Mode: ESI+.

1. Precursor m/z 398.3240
104.0709=22% C4H10NO2+, 136.0604=6% C4H10NO4+, 278.2505=8% C18H32NO+, 280.2616=100% C18H34NO+, 281.2661=22%, 296.2546=12%, 322.2770=15% C20H36NO2+ (C3H8O2 lost), 378.2988=6%, 380.3131=71% C23H42NO3+ (H2O lost), 381.3188=23%
Interpretation: Tentative composition C23H44NO4+. Eluted at 6.0 min.

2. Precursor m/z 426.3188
121.0998=5% C9H13+, 135.1137=5%, 262.2506=24% C18H32N+, 278.2460=51% C18H32NO+, 279.2482=10%, 306.2400=5%, 308.2559=100% C19H34NO2+, 309.2581=23%, 310.2623=6%, 324.2532=18% C19H34NO3+
Interpretation: Composition C24H44NO5+; not identified further. Eluted at 6.0 min.

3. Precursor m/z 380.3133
86.0600=9% C4H8NO+, 104.0699=42% C4H10NO2+, 105.0732=2%, 146.0791=3%, 280.2611=12% C18H34NO+, 322.2714=12% C20H36NO2+ (C3H6O lost), 323.2737=2%, 362.3017=2% C23H40NO2+ (H2O lost), 380.3133=100% C23H42NO3+ (precursor)
Interpretation: Composition C23H42NO3+; not identified further. Eluted at 6.3 min.

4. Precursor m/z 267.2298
67.0554=15% C5H7+, 79.0550=16% C6H7+, 81.0704=54% C6H9+, 93.0692=36% C7H9+, 95.0852=100% C7H11+, 107.0854=24% C8H11+, 109.1003=56% C8H13+, 121.1003=22% C9H13+, 135.1145=21%, 149.1318=21% C11H17+
Interpretation: Composition C17H31O2+; not identified further. Eluted at 6.3 min.

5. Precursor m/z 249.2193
79.0549=26% C6H7+, 81.0703=74% C6H9+, 93.0697=41% C7H9+, 95.0853=100% C7H11+, 107.0841=27% C8H11+, 109.0999=38% C8H13+, 121.1002=27% C9H13+, 133.0999=24% C10H13+, 135.1151=26% C10H15+, 249.2198=30% C17H29O+ (precursor)
Interpretation: Composition C17H29O+; not identified further. Eluted at 6.3 min.

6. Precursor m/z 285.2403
67.0554=22% C5H7+, 79.0546=32% C6H7+, 81.0698=51% C6H9+, 91.0529=14% C7H7+, 93.0693=39% C7H9+, 95.0855=100% C7H11+, 107.0851=28% C8H11+, 109.0998=34% C8H13+, 121.0993=31% C9H13+, 135.1151=26% C10H15+
Interpretation: Composition C17H33O3+; not identified further. Eluted at 6.3 min.

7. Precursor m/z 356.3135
86.0611=13% C4H8NO+, 98.0584=3% C5H8NO+, 104.0699=43% C4H10NO2+, 105.0734=2%, 256.2627=19% C16H34NO+, 280.2622=2% C18H34NO+ (C3H8O2 lost), 298.2722=17% C18H36NO2+ (C3H6O lost), 299.2762=2%, 354.2946=3%, 356.3140=100% C21H42NO3+ (precursor)
Interpretation: Composition C21H42NO3+; not identified further. Eluted at 6.4 min.

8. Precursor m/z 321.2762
81.0700=54% C6H9+, 93.0704=33% C7H9+, 95.0855=100% C7H11+, 107.0853=36% C8H11+, 109.1006=74% C8H13+, 113.0588=27%, 121.1001=56% C9H13+, 123.1153=28% C9H15+, 133.1004=30% C10H13+, 135.1152=35% C10H15+
Interpretation: Level 3: related to FA 20:2, with +C (+12.0000 Da). Formula C21H36O2, [M+H]+. The scaffold is a hypothesis. Eluted at 6.4 min.

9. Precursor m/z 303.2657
81.0346=53% C5H5O+, 95.0844=91% C7H11+, 119.0844=89% C9H11+, 121.0996=100% C9H13+, 131.0842=94% C10H11+, 133.0998=75% C10H13+, 135.1155=63% C10H15+, 145.0990=86%, 159.1153=64% C12H15+, 285.2547=71% C21H33+ (H2O lost)
Interpretation: Composition C21H35O+; not identified further. Eluted at 6.4 min.

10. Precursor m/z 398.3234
86.0602=4% C4H8NO+, 128.0695=42% C6H10NO2+, 129.0737=4%, 136.0602=3% C4H10NO4+, 146.0798=70% C6H12NO3+, 147.0820=5%, 254.2450=6% C16H32NO+, 298.2722=9% C18H36NO2+, 312.2854=6%, 398.3238=100% C23H44NO4+ (precursor)
Interpretation: Tentative composition C23H44NO4+. Eluted at 6.4 min.

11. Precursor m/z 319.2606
81.0701=60% C6H9+, 91.0537=64% C7H7+, 93.0698=100% C7H9+, 95.0850=81% C7H11+, 105.0694=51% C8H9+, 107.0850=62% C8H11+, 113.0590=75% C6H9O2+, 119.0846=55% C9H11+, 121.1000=49% C9H13+, 133.1001=50% C10H13+
Interpretation: Composition C21H35O2+; not identified further. Eluted at 6.6 min.

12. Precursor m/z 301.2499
81.0339=52% C5H5O+, 81.0706=51% C6H9+, 95.0850=100% C7H11+, 109.1012=40% C8H13+, 119.0829=35%, 121.0637=34% C8H9O+, 131.0843=52% C10H11+, 133.1002=37% C10H13+, 145.0985=35%, 147.1167=32% C11H15+
Interpretation: Composition C21H33O+; not identified further. Eluted at 6.6 min.

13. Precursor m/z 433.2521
331.2197=8%, 332.2270=2%, 333.2376=2% C19H34NaO3+, 355.2220=4% C21H32NaO3+ (C2H6O3 lost), 356.2264=2%, 373.2306=11% C21H34NaO4+ (C2H4O2 lost), 374.2341=2%, 375.2491=2%, 431.2366=2%, 433.2521=100% C23H38NaO6+ (precursor)
Interpretation: Likely formula C23H38O6 ([M+Na]+, ion C23H38NaO6+). Eluted at 6.9 min.

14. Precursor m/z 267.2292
81.0695=62% C6H9+, 93.0694=37% C7H9+, 95.0853=100% C7H11+, 105.0688=19% C8H9+, 107.0847=43% C8H11+, 109.1000=49% C8H13+, 121.1006=33% C9H13+, 123.1153=25% C9H15+, 135.1158=29% C10H15+, 149.1299=20%
Interpretation: Composition C17H31O2+; not identified further. Eluted at 6.9 min.

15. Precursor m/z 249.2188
79.0548=25% C6H7+, 81.0701=72% C6H9+, 91.0535=20% C7H7+, 93.0697=41% C7H9+, 95.0852=100% C7H11+, 107.0853=31% C8H11+, 109.1009=40% C8H13+, 121.0998=38% C9H13+, 135.1154=37% C10H15+, 249.2193=59% C17H29O+ (precursor)
Interpretation: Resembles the [M+H-H2O]+ spectrum of FA 16:1 (m/z 237.2213); the precursor differs by +C. That gives C17H29O+. Eluted at 7.0 min.

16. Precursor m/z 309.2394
67.0547=18% C5H7+, 79.0542=34% C6H7+, 81.0699=63% C6H9+, 91.0539=25% C7H7+, 93.0695=48% C7H9+, 95.0851=100% C7H11+, 107.0846=29% C8H11+, 109.1005=37% C8H13+, 121.1001=24% C9H13+, 135.1154=15% C10H15+
Interpretation: Composition C19H33O3+; not identified further. Eluted at 7.0 min.

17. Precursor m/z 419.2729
307.1875=1%, 317.2431=2% C19H34NaO2+, 341.2419=1% C21H34NaO2+ (C2H6O3 lost), 359.2527=12% C21H36NaO3+ (C2H4O2 lost), 360.2563=2%, 361.2003=1% C19H30NaO5+ (C4H10 lost), 375.2201=1%, 401.2647=1% C23H38NaO4+ (H2O lost), 417.2586=1%, 419.2728=100% C23H40NaO5+ (precursor)
Interpretation: Likely formula C23H40O5 ([M+Na]+, ion C23H40NaO5+). Eluted at 7.1 min.
Possible structures for C23H40O5 [M+Na]+ (probability): CCCCCC=CCC=CCCCCCCCC(=O)C(O)C(O)COC(C)=O, p=0.04; COC(=O)CC(C)CCC1C(C)(O)CC(OC(C)=O)C2C(C)(C)CCCC21C, p=0.04; CC(=O)OC(CO)C(O)(CO)C1CC2C(C)(CCC3C(C)(C)CCCC32C)C1 (in silico), p=0.04; something else, p=0.88

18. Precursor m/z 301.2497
81.0331=41% C5H5O+, 81.0699=61% C6H9+, 91.0537=30% C7H7+, 93.0683=28% C7H9+, 95.0849=100% C7H11+, 109.1006=41% C8H13+, 119.0847=31% C9H11+, 131.0839=38% C10H11+, 145.0992=34% C11H13+, 301.2490=31% C21H33O+ (precursor)
Interpretation: Composition C21H33O+; not identified further. Eluted at 7.2 min.

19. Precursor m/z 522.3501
104.1062=21% C5H14NO+, 124.9982=6% C2H6O4P+, 184.0713=100% C5H15NO4P+, 185.0741=6%, 339.2857=4% C21H39O3+, 522.3499=20% C26H53NO7P+ (precursor)
Interpretation: Composition C26H53NO7P+; not identified further. Eluted at 7.2 min.

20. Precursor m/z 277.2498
91.0542=36% C7H7+, 93.0697=45% C7H9+, 95.0851=62% C7H11+, 105.0691=68% C8H9+, 107.0845=39% C8H11+, 119.0839=63% C9H11+, 121.1003=53% C9H13+, 133.0998=100% C10H13+, 147.1156=56% C11H15+, 259.2392=36% C19H31+ (H2O lost)
Interpretation: Composition C19H33O+; not identified further. Eluted at 7.4 min.

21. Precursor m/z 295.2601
81.0689=71% C6H9+, 91.0531=59% C7H7+, 93.0691=80% C7H9+, 95.0850=100% C7H11+, 105.0695=73% C8H9+, 107.0841=52% C8H11+, 109.0991=67%, 121.0997=78% C9H13+, 133.1009=50% C10H13+, 135.1156=59% C10H15+
Interpretation: Composition C19H35O2+; not identified further. Eluted at 7.4 min.

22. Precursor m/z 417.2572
95.0843=1%, 315.2269=10% C19H32NaO2+, 316.2304=2%, 339.2274=5% C21H32NaO2+ (C2H6O3 lost), 340.2311=1%, 357.2368=16% C21H34NaO3+ (C2H4O2 lost), 358.2408=3%, 415.2418=1%, 415.3014=1%, 417.2573=100% C23H38NaO5+ (precursor)
Interpretation: Likely formula C23H38O5 ([M+Na]+, ion C23H38NaO5+). Eluted at 7.4 min.

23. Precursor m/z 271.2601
67.0547=18% C5H7+, 79.0549=13% C6H7+, 81.0698=42% C6H9+, 83.0857=14% C6H11+, 93.0690=10% C7H9+, 95.0843=100% C7H11+, 96.0877=7%, 97.1009=12% C7H13+, 109.1003=51% C8H13+, 123.1156=12% C9H15+
Interpretation: Composition C17H35O2+; not identified further. Eluted at 7.4 min.

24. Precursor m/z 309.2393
79.0544=28% C6H7+, 81.0697=71% C6H9+, 91.0530=21% C7H7+, 93.0692=53% C7H9+, 95.0850=100% C7H11+, 105.0693=15% C8H9+, 107.0846=44% C8H11+, 109.1000=37% C8H13+, 121.1007=22% C9H13+, 135.1166=22% C10H15+
Interpretation: Composition C19H33O3+; not identified further. Eluted at 7.6 min.

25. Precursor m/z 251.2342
79.0540=25% C6H7+, 81.0698=60% C6H9+, 83.0847=24% C6H11+, 93.0687=46% C7H9+, 95.0851=100% C7H11+, 107.0859=44% C8H11+, 109.1013=52% C8H13+, 121.0993=59% C9H13+, 135.1155=66% C10H15+, 251.2339=44% C17H31O+ (precursor)
Interpretation: Composition C17H31O+; not identified further. Eluted at 7.7 min.

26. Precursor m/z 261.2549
79.0544=31% C6H7+, 81.0696=44% C6H9+, 93.0693=58% C7H9+, 95.0850=76% C7H11+, 107.0846=47% C8H11+, 109.0999=38% C8H13+, 121.0996=100% C9H13+, 135.1144=93%, 149.1293=23%, 261.2551=48% C19H33+ (precursor)
Interpretation: Composition C19H33+; not identified further. Eluted at 7.7 min.

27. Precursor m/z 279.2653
79.0546=25% C6H7+, 81.0700=53% C6H9+, 93.0700=47% C7H9+, 95.0850=70% C7H11+, 107.0851=45% C8H11+, 109.1004=52% C8H13+, 121.0998=100% C9H13+, 135.1145=46%, 149.1310=33% C11H17+, 261.2531=30%
Interpretation: Composition C19H35O+; not identified further. Eluted at 7.7 min.

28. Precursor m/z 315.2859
79.0544=25% C6H7+, 81.0698=41% C6H9+, 83.0847=18% C6H11+, 93.0704=41% C7H9+, 95.0848=100% C7H11+, 107.0853=31% C8H11+, 109.0999=70% C8H13+, 121.0996=67% C9H13+, 123.1147=20%, 135.1147=46%
Interpretation: Likely formula C19H38O3 ([M+H]+, ion C19H39O3+). Eluted at 7.8 min.

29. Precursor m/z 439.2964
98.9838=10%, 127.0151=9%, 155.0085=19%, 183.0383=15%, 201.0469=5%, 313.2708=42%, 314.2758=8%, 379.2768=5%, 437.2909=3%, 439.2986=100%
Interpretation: Unknown. Eluted at 7.9 min.

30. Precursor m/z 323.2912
81.0697=61% C6H9+, 93.0696=56% C7H9+, 95.0851=100% C7H11+, 105.0689=34% C8H9+, 107.0848=47% C8H11+, 109.1001=66% C8H13+, 121.0999=76% C9H13+, 133.1000=42% C10H13+, 135.1153=69% C10H15+, 147.1155=33% C11H15+
Interpretation: Composition C21H39O2+; not identified further. Eluted at 7.9 min.

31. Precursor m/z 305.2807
81.0696=58% C6H9+, 93.0691=63% C7H9+, 95.0845=100% C7H11+, 105.0686=59% C8H9+, 107.0848=72% C8H11+, 109.1001=56% C8H13+, 121.0996=97% C9H13+, 133.1002=74% C10H13+, 135.1154=79% C10H15+, 147.1148=62%
Interpretation: Composition C21H37O+; not identified further. Eluted at 7.9 min.

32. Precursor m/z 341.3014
81.0699=61% C6H9+, 93.0695=59% C7H9+, 95.0847=100% C7H11+, 107.0844=55% C8H11+, 109.1000=62% C8H13+, 119.0845=35% C9H11+, 121.0999=96% C9H13+, 133.0994=47% C10H13+, 135.1151=79% C10H15+, 147.1148=38%
Interpretation: Composition C21H41O3+; not identified further. This ion alone may not settle the call. Eluted at 7.9 min.

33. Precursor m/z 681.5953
95.0850=25% C7H11+, 109.0999=23% C8H13+, 121.1000=36% C9H13+, 123.1155=16% C9H15+, 135.1153=35% C10H15+, 149.1308=21% C11H17+, 287.2699=52% C21H35+, 305.2803=37% C21H37O+, 323.2908=100% C21H39O2+, 324.2947=24%
Interpretation: Composition C42H81O6+; not identified further. Eluted at 7.9 min.

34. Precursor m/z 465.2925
98.9831=18% H4O4P+, 127.0141=18% C2H8O4P+, 155.0086=39% C3H8O5P+, 183.0394=41%, 201.0500=11% C5H14O6P+, 339.2854=100% C21H39O3+, 340.2885=27%
Interpretation: Likely formula C23H45O7P ([M+H]+, ion C23H46O7P+). Eluted at 8.0 min.
Possible structures for C23H45O7P [M+H]+ (probability): CCCCCCCCC=CCCCCCCCC(=O)OCC(O)COP(=O)(O)OCC, p=0.48; CCCCCCCCC=CCCCCCCCC(=O)OCC(O)COP(=O)(OC)OC, p=0.19; something else, p=0.33

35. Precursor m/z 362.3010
110.0589=5% C6H8NO+, 128.0696=6% C6H10NO2+, 136.0742=4% C8H10NO+, 138.0894=11% C8H12NO+, 142.0845=7% C7H12NO2+, 154.0847=13% C8H12NO2+, 334.3075=4% C22H40NO+ (CO lost), 344.2916=27% C23H38NO+ (H2O lost), 345.2947=6%, 362.3011=100% C23H40NO2+ (precursor)
Interpretation: Composition C23H40NO2+; not identified further. Eluted at 8.0 min.

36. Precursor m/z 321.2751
79.0539=37% C6H7+, 81.0696=77% C6H9+, 93.0693=52% C7H9+, 95.0848=100% C7H11+, 105.0688=36% C8H9+, 107.0847=36% C8H11+, 109.1001=49% C8H13+, 121.0997=38% C9H13+, 133.0993=39% C10H13+, 321.2754=95% C21H37O2+ (precursor)
Interpretation: Composition C21H37O2+; not identified further. Eluted at 8.0 min.
Possible structures for C21H38O3 [M+H-H2O]+ (probability): 1,2-dihydroxyhenicosa-12,15-dien-4-one, CCCCCC=CCC=CCCCCCCCC(=O)CC(O)CO, p=0.10; something else, p=0.90

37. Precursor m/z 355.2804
81.0697=55% C6H9+, 93.0694=45% C7H9+, 95.0846=100% C7H11+, 107.0847=43% C8H11+, 109.0997=51% C8H13+, 121.0995=59% C9H13+, 133.0992=36% C10H13+, 135.1158=44% C10H15+, 147.1157=32% C11H15+, 198.1248=73%
Interpretation: Composition C21H39O4+; not identified further. This ion alone may not settle the call. Eluted at 8.0 min.

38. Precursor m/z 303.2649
81.0337=100% C5H5O+, 91.0540=64% C7H7+, 93.0689=73% C7H9+, 95.0848=80% C7H11+, 105.0687=74% C8H9+, 119.0835=57%, 121.0999=61% C9H13+, 131.0840=93% C10H11+, 133.0995=66% C10H13+, 145.0996=84% C11H13+
Interpretation: Composition C21H35O+; not identified further. Eluted at 8.1 min.

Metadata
Source given for the study: food metagenome
Acquired on: maXis
Material: avocado
Method: dilution 1x
Project: GFOP - subsets - Qemistree
